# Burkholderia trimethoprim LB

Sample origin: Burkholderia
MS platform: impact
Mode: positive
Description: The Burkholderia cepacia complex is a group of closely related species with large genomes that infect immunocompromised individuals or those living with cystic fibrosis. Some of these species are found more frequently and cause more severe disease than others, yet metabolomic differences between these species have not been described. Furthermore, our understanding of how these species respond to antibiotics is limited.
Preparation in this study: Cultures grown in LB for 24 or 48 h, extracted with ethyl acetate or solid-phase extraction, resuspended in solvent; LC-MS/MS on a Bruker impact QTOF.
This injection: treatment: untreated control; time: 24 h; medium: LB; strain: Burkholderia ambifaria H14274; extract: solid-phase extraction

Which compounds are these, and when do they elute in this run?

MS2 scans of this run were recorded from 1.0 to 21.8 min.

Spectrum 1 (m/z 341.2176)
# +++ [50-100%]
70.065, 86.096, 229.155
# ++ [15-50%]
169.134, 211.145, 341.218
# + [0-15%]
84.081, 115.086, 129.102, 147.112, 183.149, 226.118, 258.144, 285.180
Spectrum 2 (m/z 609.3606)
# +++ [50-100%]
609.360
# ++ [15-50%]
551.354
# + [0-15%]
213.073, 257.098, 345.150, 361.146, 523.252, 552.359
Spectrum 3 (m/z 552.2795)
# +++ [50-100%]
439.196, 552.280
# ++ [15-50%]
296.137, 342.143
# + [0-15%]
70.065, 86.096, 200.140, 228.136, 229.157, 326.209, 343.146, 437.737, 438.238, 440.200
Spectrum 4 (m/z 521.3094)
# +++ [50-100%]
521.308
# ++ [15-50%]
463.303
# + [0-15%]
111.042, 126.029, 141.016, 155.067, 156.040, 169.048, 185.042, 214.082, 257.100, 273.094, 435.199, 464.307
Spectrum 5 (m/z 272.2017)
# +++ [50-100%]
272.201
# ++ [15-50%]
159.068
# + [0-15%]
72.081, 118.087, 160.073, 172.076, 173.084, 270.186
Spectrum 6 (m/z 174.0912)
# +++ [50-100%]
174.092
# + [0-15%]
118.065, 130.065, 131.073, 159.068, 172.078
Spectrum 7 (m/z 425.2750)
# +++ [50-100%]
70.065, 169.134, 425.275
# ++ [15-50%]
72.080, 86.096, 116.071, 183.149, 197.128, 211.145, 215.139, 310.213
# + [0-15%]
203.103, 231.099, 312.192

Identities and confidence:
1 (341.2176): Ion C16H29N4O4+, likely [M+H]+ of C16H28N4O4; structure open. Retention 120 s.
2 (609.3606): Ion C31H54NaO10+, likely [M+Na]+ of C31H54O10; structure open. Retention 767 s.
Chance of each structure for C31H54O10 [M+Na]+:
  CCCCCCCCCc1ccc(OCCOCCOCCOCCOCCOCCOCCOCC(=O)O)cc1 (0.24)
  CCC(C)CCC(CC)c1ccc(OCCOCCOCCOCCOCCOCCOCCOCC(=O)O)cc1 (0.05)
  CCC(C)(C)CC(C)(C)c1ccc(OCCOCCOCCOCCOCCOCCOCCOCC(=O)O)cc1 (in silico) (0.04)
  CCCCCCC(C)(C)c1ccc(OCCOCCOCCOCCOCCOCCOCCOCC(=O)O)cc1 (in silico) (0.03)
  none of these (0.64)
3 (552.2795): Ion C27H39N5NaO6+, likely [M+Na]+ of C27H39N5O6; structure open. Retention 318 s.
Chance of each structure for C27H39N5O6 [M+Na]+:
  CCC(C)C(NC(=O)C1CCCN1C(=O)C(Cc1ccccc1)NC(=O)CNC(=O)C1CCCN1)C(=O)O (in silico) (0.07)
  CCC(C)C(NC(=O)C1CCCN1C(=O)C(Cc1ccccc1)NC(=O)C1CCCN1C(=O)CN)C(=O)O (0.04)
  CC(C)CC(NC(=O)C1CCCN1C(=O)C(Cc1ccccc1)NC(=O)CNC(=O)C1CCCN1)C(=O)O (in silico) (0.03)
  none of these (0.86)
4 (521.3094): Ion C27H46NaO8+, likely [M+Na]+ of C27H46O8; structure open. Class: Benzene and substituted derivatives. Retention 770 s.
5 (272.2017): Ion formula C18H26NO+; adduct and structure open. Possibly formed in the source. Retention 632 s.
6 (174.0912): Ion formula C11H12NO+; adduct and structure open. Retention 195 s.
7 (425.2750): Ion C21H37N4O5+, likely [M+H]+ of C21H36N4O5; structure open. Retention 255 s.
Chance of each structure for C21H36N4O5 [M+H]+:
  CC(C)CC(N)C(=O)N1CCCC1C(=O)NC(C(=O)N1CCCC1C(=O)O)C(C)C (in silico) (0.11)
  CCC(C)C(N)C(=O)N1CCCC1C(=O)NC(C(=O)N1CCCC1C(=O)O)C(C)C (in silico) (0.03)
  none of these (0.86)
